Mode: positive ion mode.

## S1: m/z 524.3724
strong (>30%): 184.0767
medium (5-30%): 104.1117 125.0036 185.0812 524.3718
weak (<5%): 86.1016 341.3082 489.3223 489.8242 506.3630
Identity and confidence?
Composition C26H55NO7P+; not identified further. Class: Glycerophospholipids. It comes off at 7.3 min.

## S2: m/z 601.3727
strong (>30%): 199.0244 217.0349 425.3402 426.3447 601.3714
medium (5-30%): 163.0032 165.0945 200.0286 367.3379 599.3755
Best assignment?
Composition C33H54NaO8+; not identified further. This ion alone may not settle the call. It comes off at 6.9 min.

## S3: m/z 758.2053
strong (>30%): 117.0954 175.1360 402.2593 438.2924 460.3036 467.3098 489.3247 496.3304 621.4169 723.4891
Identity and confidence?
Level 4: C33H41BrF3N7O3 | [M+K]+. It comes off at 11.9 min.

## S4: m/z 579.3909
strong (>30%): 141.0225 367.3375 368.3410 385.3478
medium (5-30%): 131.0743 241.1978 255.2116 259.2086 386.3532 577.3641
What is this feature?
Assigned ions: 385.3478 C27H45O+, 367.3375 C27H43+, 241.1978 C18H25+. Composition C33H55O8+; not identified further. Class: Steroids and steroid derivatives. It comes off at 7.0 min.

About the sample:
Organism: Mus musculus
MS platform: impact
Preparation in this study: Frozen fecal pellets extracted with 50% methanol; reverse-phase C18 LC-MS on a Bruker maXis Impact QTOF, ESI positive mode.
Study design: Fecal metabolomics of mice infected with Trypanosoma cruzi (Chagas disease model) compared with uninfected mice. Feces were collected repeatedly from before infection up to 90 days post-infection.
This injection: extract: 50% methanol; material: feces; treatment: uninfected control; latitude and longitude as deposited: 32.84 N, 117.26 W; method: LC-MS C18 positive ESI, maXis Impact; health: healthy; time: day 17 post-infection; infection phase: post
